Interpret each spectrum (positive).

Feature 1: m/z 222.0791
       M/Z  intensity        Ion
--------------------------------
    57.034         38
    58.065         21
    61.011         22
    85.028        708 C4H5O2+ loss of C4H11NO2S
    91.054         20
    91.068         14
    99.044        125 C5H7O2+ loss of C3H9NO2S
   119.049         20
   127.039         50 C6H7O3+ loss of C2H9NOS
   130.065         17
   135.044         15
   145.049        999 C6H9O4+ loss of C2H7NS
   158.060         15
   175.087         18
   178.122         21
   181.026         27
   205.053        330 C8H13O4S+ loss of NH3
   222.079         60 C8H16NO4S+ (precursor)
-> The ion is C8H16NO4S+. Retention time: 64 s.

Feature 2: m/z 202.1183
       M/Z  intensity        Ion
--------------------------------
    55.018         83 C3H3O+ loss of C5H13N3O2
    56.050        166 C3H6N+ loss of C5H10N2O3
    57.070        134 C4H9+ loss of C4H7N3O3
    67.054        251 C5H7+ loss of C3H9N3O3
    69.070        152 C5H9+ loss of C3H7N3O3
    70.029        336 C3H4NO+ loss of C5H12N2O2
    70.065        602 C4H8N+ loss of C4H8N2O3
    71.068        117
    72.044        182 C3H6NO+ loss of C5H10N2O2
    73.028        286 C3H5O2+ loss of C5H11N3O
    74.023         63 C2H4NO2+ loss of C6H12N2O
    85.065        141 C5H9O+ loss of C3H7N3O2
    86.059         91 C4H8NO+ loss of C4H8N2O2
    86.096         70 C5H12N+ loss of C3H4N2O3
    95.049        256 C6H7O+ loss of C2H9N3O2
    96.080         90 C6H10N+ loss of C2H6N2O3
    98.024        693 C4H4NO2+ loss of C4H12N2O
   100.039        320 C4H6NO2+ loss of C4H10N2O
   109.028         79 C6H5O2+ loss of C2H11N3O
   113.060        166 C6H9O2+ loss of C2H7N3O
   116.034        405 C4H6NO3+ loss of C4H10N2
   124.076        631 C7H10NO+ loss of CH6N2O2
   127.038        125 C6H7O3+ loss of C2H9N3
   141.066        999 C6H9N2O2+ loss of C2H7NO
   142.086        698 C7H12NO2+ loss of CH4N2O
   170.092        660 C7H12N3O2+ loss of CH4O
   184.097        480
   185.092        344 C8H13N2O3+ loss of NH3
-> Ion formula probably C8H16N3O3+. Retention time: 72 s.

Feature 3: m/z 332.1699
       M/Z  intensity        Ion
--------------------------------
    60.081         80  C3H10N+
    79.054        119    C6H7+
    83.049        115   C5H7O+
    84.080         33
    85.028        999  C4H5O2+
   107.049        115   C7H7O+
   111.044        108  C6H7O2+
   114.979         29
   125.060         67  C7H9O2+
   135.044        132 C8H7O2+ loss of C7H19NO5
   148.060         40
   153.055         62 C8H9O3+ loss of C7H17NO4
   171.065        167 C8H11O4+ loss of C7H15NO3
   172.063         34
   213.076         66 C10H13O5+ loss of C5H13NO2
   259.189         42
   273.098         43
   332.170        761 C15H26NO7+ (precursor)
-> The ion is C15H26NO7+. Retention time: 79 s.

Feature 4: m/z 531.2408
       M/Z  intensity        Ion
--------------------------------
    70.065        999   C4H8N+
    84.081         76  C5H10N+
   127.086        151 C6H11N2O+
   155.081         70 C7H11N2O2+
   159.091         70 C10H11N2+
   169.134        231 C9H17N2O+
   299.136         98
   330.167         98 C14H24N3O6+
   355.747         79
   398.201        104 C16H32NO10+ loss of C5H3N5
   531.240         93 C21H35N6O10+ (precursor)
-> C21H35N6O10+; most likely C21H34N6O10 as [M+H]+. No structure assigned. Likely class: Polypeptides. Retention time: 136 s.

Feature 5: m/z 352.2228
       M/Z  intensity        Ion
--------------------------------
    70.065        183   C4H8N+
    72.081        705  C4H10N+
    84.081        123  C5H10N+
   119.049        214   C8H7O+
   147.044        302  C9H7O2+
   151.038         74  C8H7O3+
   160.016         85
   175.039        648 C10H7O3+ loss of C8H23N3O
   179.034         76 C9H7O4+ loss of C9H23N3
   196.060        100 C9H10NO4+ loss of C9H20N2
   207.065        999 C11H11O4+ loss of C7H19N3
   210.002         75
   264.123        850 C14H18NO4+ loss of C4H12N2
   281.150        197 C14H21N2O4+ loss of C4H9N
   335.196        592 C18H27N2O4+ loss of NH3
   352.223        751 C18H30N3O4+ (precursor)
-> C18H30N3O4+; most likely C18H29N3O4 as [M+H]+. No structure assigned. Retention time: 175 s.
Candidates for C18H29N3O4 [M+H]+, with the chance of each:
- COc1cc(C=CC(=O)NCCCCNCCCN)cc(OC)c1O (0.19)
- COc1cc(C=CC(=O)NCCCNCCCCN)cc(OC)c1O (in silico) (0.14)
- none of these (0.67)

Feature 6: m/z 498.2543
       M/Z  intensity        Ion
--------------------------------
    70.065        999   C4H8N+
    84.044         75  C4H6NO+
    84.081        345  C5H10N+
    86.060         87  C4H8NO+
    86.096        137  C5H12N+
    98.060         72  C5H8NO+
   102.055         73 C4H8NO2+
   110.071         22
   114.055        105 C5H8NO2+
   126.055         50 C6H8NO2+
   127.087        395 C6H11N2O+
   129.102        224 C6H13N2O+
   130.087         31
   136.062         19
   136.075         32
   147.113         32
   155.081        272 C7H11N2O2+
   167.117         15
   183.149         45 C10H19N2O+
   195.112         23
   210.833         14
   211.145         28
   252.134         83 C12H18N3O3+
   304.133         51 C20H18NO2+ loss of C2H18N4O6
   337.224         51
   344.180         42
   365.219         50 C18H29N4O4+ loss of C4H7NO4
   401.185         50
-> C22H36N5O8+; most likely C22H35N5O8 as [M+H]+. No structure assigned. Likely class: Polypeptides. Retention time: 208 s.
Candidates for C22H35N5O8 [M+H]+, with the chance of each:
- CCC(C)C(NC(=O)C1CCCN1C(=O)C1CCCN1C(=O)CN)C(=O)NC(CC(=O)O)C(=O)O (in silico) (0.21)
- none of these (0.79)

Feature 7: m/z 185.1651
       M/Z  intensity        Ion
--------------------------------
    57.935         14
    58.943         22
    72.081        659 C4H10N+ loss of C6H11NO
    84.960         17
    86.096        999 C5H12N+ loss of C5H9NO
    98.060         16
   102.956         13
   114.956         14
   115.964         21
   116.972        203
   117.980        257
   132.967         41
   133.975         16
   135.991         11
   139.988         20
   161.969         50
   168.139         15
   179.981         18
   182.004         11
   185.165        268 C10H21N2O+ (precursor)
-> The ion is C10H21N2O+. Likely class: Carboxylic acids and derivatives. Retention time: 220 s.

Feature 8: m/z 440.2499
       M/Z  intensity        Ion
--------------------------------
    50.057         31
    55.932         32
    63.988         39
    70.065        999   C4H8N+
    72.070         31
    72.081         38
   125.961         37
   127.086        454 C6H11N2O+
   155.081        325 C7H11N2O2+
   247.718         40
   281.828         40
   286.174         82
   388.787         45
   440.249        119 C20H34N5O6+ (precursor)
-> C20H34N5O6+; most likely C20H33N5O6 as [M+H]+. No structure assigned. Likely class: Polypeptides. Retention time: 225 s.
Candidates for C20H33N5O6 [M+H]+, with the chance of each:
- CCC(C)C(NC(=O)C1CCCN1C(=O)C1CCCN1C(=O)CN)C(=O)NCC(=O)O (in silico) (0.08)
- CC(C)CC(NC(=O)C1CCCN1C(=O)C1CCCN1C(=O)CN)C(=O)NCC(=O)O (in silico) (0.04)
- none of these (0.88)

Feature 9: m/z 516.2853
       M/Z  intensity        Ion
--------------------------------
    70.065        999   C4H8N+
    72.081        189  C4H10N+
    84.081         68  C5H10N+
    86.096         96  C5H12N+
   104.052         76 C4H10NS+
   129.102         79 C6H13N2O+
   153.102        599 C8H13N2O+
   171.114         84 C8H15N2O2+
   201.106        394 C9H17N2OS+
   203.121         70 C9H19N2OS+
   229.100        468
   328.169        265 C15H26N3O3S+ loss of C8H16N2O3
   376.935         61
   399.206        115 C18H31N4O4S+ loss of C5H11NO2
   516.283        228 C23H42N5O6S+ (precursor)
-> C23H42N5O6S+; most likely C23H41N5O6S as [M+H]+. No structure assigned. Likely class: Polypeptides. Retention time: 244 s.
Candidates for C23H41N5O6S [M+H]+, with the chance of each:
- CSCCC(NC(=O)C1CCCN1)C(=O)NC(CC(C)C)C(=O)NCC(=O)NC(C(=O)O)C(C)C (in silico) (0.13)
- CCC(C)C(NC(=O)C(CCSC)NC(=O)C1CCCN1)C(=O)NCC(=O)NC(C(=O)O)C(C)C (in silico) (0.03)
- none of these (0.84)

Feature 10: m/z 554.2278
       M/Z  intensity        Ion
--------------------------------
    56.050        283   C3H6N+
    61.011        205   C2H5S+
    70.029         76  C3H4NO+
    87.055        999 C3H7N2O+
    88.039         36
    98.060        157  C5H8NO+
   103.054         38
   104.053        617 C4H10NS+
   120.081        959  C8H10N+
   130.050         33
   130.065        109   C9H8N+
   146.063        461 C6H12NOS+
   148.003         63
   172.075         59 C11H10NO+
   174.058        356 C7H12NO2S+
   175.086         92 C10H11N2O+
   189.101         42 C11H13N2O+
   217.096         66 C12H13N2O2+
   234.124        204 C12H16N3O2+
   249.122         54
   262.118        105 C13H16N3O3+
   267.133        113 C13H19N2O4+
   288.101        708
   363.165         39
   364.149         63
   390.145         43
   407.174         74
   435.170         44 C20H27N4O5S+ loss of C4H9NO3
-> C24H36N5O8S+; most likely C24H35N5O8S as [M+H]+. No structure assigned. Retention time: 276 s.

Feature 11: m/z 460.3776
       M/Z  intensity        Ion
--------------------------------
    67.054         17
    71.049         28
    81.070         36
    84.081         25
    93.070         29
    95.085         58   C7H11+
   105.070         22
   107.085         35
   109.101         19
   110.097         24
   121.101         16
   126.022         31
   187.148         46  C14H19+
   196.170         51 C12H22NO+
   222.186         26
   262.216        132 C17H28NO+ loss of C12H22O2
   331.378         20
   335.237         30
   387.319         20
   401.324         35
   402.336        943 C26H44NO2+ loss of C3H6O
   460.380        999 C29H50NO3+ (precursor)
-> The ion is C29H50NO3+. Retention time: 287 s.

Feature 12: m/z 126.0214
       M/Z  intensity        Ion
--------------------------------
    56.050         17
    77.068         12
    80.049         16
    84.044         62
    98.060         23
   108.011        528 C2H6NO2S+ loss of H2O
   108.044        134
   108.995         25 C2H5O3S+ loss of NH3
   126.022        999 C2H8NO3S+ (precursor)
-> The ion is C2H8NO3S+. Likely class: Organic sulfonic acids and derivatives. May be an in-source fragment. Retention time: 306 s.

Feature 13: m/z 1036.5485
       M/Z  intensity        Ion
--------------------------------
    55.054         93    C4H7+
    56.050        101   C3H6N+
    69.070         60    C5H9+
    70.065        999   C4H8N+
    71.068         68
    72.081        351  C4H10N+
    74.060         51  C3H8NO+
    83.060         50
    84.044        209  C4H6NO+
    84.081        531  C5H10N+
    86.096        543  C5H12N+
    91.054         66    C7H7+
    91.063         55
   101.071         49
   102.055         73 C4H8NO2+
   110.071        327
   120.081        450  C8H10N+
   126.022        277 C2H8NO3S+
   128.018        201
   128.026         49
   129.102        269
   136.076         74 C8H10NO+
   159.092         82
   159.117         51  C12H15+
   480.277         51
   481.281         93
   482.283        127
   483.281         81
-> The ion is C52H87NNaO14S2+. Another ion of the same compound would help confirm this. Retention time: 310 s.

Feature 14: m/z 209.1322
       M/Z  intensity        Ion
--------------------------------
   126.022         10
   152.061          7
   153.070          7
   155.085          6
   165.070         39 C13H9+ loss of C3H8
   166.077         15
   167.086         47 C13H11+ loss of C3H6
   178.078          9
   179.085        227 C14H11+ loss of C2H6
   180.093         26 C14H12+•
   181.101         40 C14H13+ loss of C2H4
   192.093         11
   193.101         25 C15H13+ loss of CH4
   194.109        215 C15H14+•
   207.116         14
   209.132        999 C16H17+ (precursor)
-> The ion is C16H17+. Retention time: 334 s.

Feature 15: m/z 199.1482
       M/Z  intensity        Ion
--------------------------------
    55.054         29 C4H7+ loss of C11H12
    67.054         12
    69.070         22 C5H9+ loss of C10H10
    74.040         10
    74.096         51
    79.054         14 C6H7+ loss of C9H12
    89.903         12
    93.070         31 C7H9+ loss of C8H10
   100.076         22
   105.070         32 C8H9+ loss of C7H10
   119.085         59 C9H11+ loss of C6H8
   128.062         38  C10H8+•
   129.070         49 C10H9+ loss of C5H10
   142.077         82 C11H10+•
   143.086        175 C11H11+ loss of C4H8
   144.093         15
   145.101         38 C11H13+ loss of C4H6
   155.086         32 C12H11+ loss of C3H8
   156.094         64 C12H12+•
   157.101        359 C12H13+ loss of C3H6
   158.108         16
   169.101         35 C13H13+ loss of C2H6
   170.109         47 C13H14+•
   171.117        122 C13H15+ loss of C2H4
   184.124         49 C14H16+•
   199.148        999 C15H19+ (precursor)
-> The ion is C15H19+. Retention time: 337 s.

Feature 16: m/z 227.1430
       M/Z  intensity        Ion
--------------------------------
    55.054         22 C4H7+ loss of C12H12O
    91.054         27 C7H7+ loss of C9H12O
    93.070         27 C7H9+ loss of C9H10O
   105.070         25 C8H9+ loss of C8H10O
   119.085         50 C9H11+ loss of C7H8O
   128.062         27  C10H8+•
   131.085         32 C10H11+ loss of C6H8O
   142.078         48 C11H10+•
   143.086         94 C11H11+ loss of C5H8O
   145.101         39 C11H13+ loss of C5H6O
   155.085         97 C12H11+ loss of C4H8O
   156.093         37 C12H12+•
   157.101        196 C12H13+ loss of C4H6O
   167.085         49 C13H11+ loss of C3H8O
   168.093         41 C13H12+•
   169.101         65 C13H13+ loss of C3H6O
   170.109         48 C13H14+•
   171.117         95 C13H15+ loss of C3H4O
   179.085         69 C14H11+ loss of C2H8O
   181.100         44 C14H13+ loss of C2H6O
   183.117        184 C14H15+ loss of C2H4O
   185.096         74 C13H13O+ loss of C3H6
   185.133         69 C14H17+ loss of C2H2O
   194.109        101 C15H14+•
   199.149         83 C15H19+ loss of CO
   209.132        207 C16H17+ loss of H2O
   212.119         27 C15H16O+•
   227.143        999 C16H19O+ (precursor)
-> Level 3: related to the [M+H-H2O]+ ion of Dehydrocostus lactone, C=C1C(=O)OC2C1CCC(=C)C1CCC(=C)C12, with +CH2 (+14.0157 Da). Ion formula C16H19O+. Most simply one more CH2 (methylated form or homolog), position undetermined. The link is tentative. Retention time: 339 s.

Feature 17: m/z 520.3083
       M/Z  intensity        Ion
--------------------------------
    55.054        340    C4H7+
    67.054        321    C5H7+
    81.070        463    C6H9+
    93.070        430    C7H9+
    95.085        610   C7H11+
   105.070        416    C8H9+
   107.085        376   C8H11+
   109.101        348   C8H13+
   119.085        263   C9H11+
   121.101        302   C9H13+
   126.022        999 C2H8NO3S+
   131.085        314  C10H11+
   133.101        376  C10H13+
   145.101        459  C11H13+
   147.117        380  C11H15+
   157.101        272  C12H13+
   159.117        499  C12H15+
   161.132        305  C12H17+
   171.116        270  C13H15+
   199.149        254  C15H19+
   253.195        525  C19H25+
   269.190        378 C19H25O+
   349.290        327
   367.299        284 C26H39O+ loss of C3H7NO4S
   377.282        684
   395.294        699 C27H39O2+ loss of C2H7NO3S
   502.299        895 C29H44NO4S+ loss of H2O
   520.309        946 C29H46NO5S+ (precursor)
-> The ion is best explained as C29H46NO5S+. Retention time: 351 s.

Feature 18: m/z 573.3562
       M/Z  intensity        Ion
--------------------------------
    55.054        105    C4H7+
    67.054         78    C5H7+
    81.070        170    C6H9+
    95.085        147   C7H11+
    97.101         91   C7H13+
   105.070         87    C8H9+
   107.085        108   C8H11+
   119.086         75   C9H11+
   121.101         98   C9H13+
   126.022        173 C2H8NO3S+
   133.101         91  C10H13+
   145.101         99  C11H13+
   147.117         92  C11H15+
   157.101         98  C12H13+
   159.116        116  C12H15+
   161.132         76  C12H17+
   173.133         70  C13H17+
   185.132         89  C14H17+
   199.149         83  C15H19+
   209.132         81
   253.195        138  C19H25+
   269.191         82
   349.287         88 C18H41N2O2S+
   367.299         82 C26H39O+
   377.283        163
   395.293        173
   502.296        340 C26H46O7S+•
   520.308        999 C29H46NO5S+ loss of 2 H2O + NH3
-> C29H53N2O7S+; most likely C29H49NO7S as [M+NH4]+. No structure assigned. Likely class: Steroids and steroid derivatives. Retention time: 355 s.

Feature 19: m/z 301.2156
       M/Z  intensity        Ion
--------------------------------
    54.950         61
    55.055         67    C4H7+
    79.054         91    C6H7+
    81.070         72    C6H9+
    93.070         85    C7H9+
    95.086         74   C7H11+
   107.086         82 C8H11+ loss of C12H18O2
   119.086        148 C9H11+ loss of C11H18O2
   129.070         96 C10H9+ loss of C10H20O2
   131.086        130 C10H11+ loss of C10H18O2
   143.086        121 C11H11+ loss of C9H18O2
   157.101        130 C12H13+ loss of C8H16O2
   171.116         81 C13H15+ loss of C7H14O2
   185.098         83
   270.206         69
   301.216        999 C20H29O2+ (precursor)
-> The ion is C20H29O2+. Retention time: 357 s.

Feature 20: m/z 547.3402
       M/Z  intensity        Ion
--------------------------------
    75.976         47
    81.070         75    C6H9+
   105.070         98    C8H9+
   107.085         81   C8H11+
   119.086         86   C9H11+
   126.022        594 C2H8NO3S+
   129.826         55
   133.101         57  C10H13+
   135.117         62  C10H15+
   145.101        250  C11H13+
   147.116         67  C11H15+
   155.972         61
   157.101         91  C12H13+
   159.116         78  C12H15+
   171.117         62  C13H15+
   172.956         58
   199.148         82  C15H19+
   241.159         77 C17H21O+
   288.987         68
   351.268        177
   355.927         60
   391.923         64
   416.431         57
   476.281        999 C27H42NO4S+ loss of H9NO3
   494.292        299 C27H44NO5S+ loss of 2 H2O + NH3
-> C27H51N2O7S+; most likely C27H47NO7S as [M+NH4]+. No structure assigned. Likely class: Steroids and steroid derivatives. Retention time: 360 s.
Candidates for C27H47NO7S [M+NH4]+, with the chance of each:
- CC(CCCC(=O)NCCS(=O)(=O)O)C1CCC2C3C(O)CC4CC(O)CCC4(C)C3CC(O)C12C (in silico) (0.12)
- CCC12C(O)CC3C(C(O)CC4CC(O)CCC43C)C1CCC2C(C)CCC(=O)NCCS(=O)(=O)O (0.06)
- CC(CC(C)C1CCC2C3C(O)CC4CC(O)CCC4(C)C3CC(O)C12C)C(=O)NCCS(=O)(=O)O (in silico) (0.03)
- none of these (0.79)

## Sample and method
Species: Mus musculus
Mass spectrometer: Q Exactive
Extract: 70% methanol
Material: liver
Project: BAAT knockout mouse metabolome
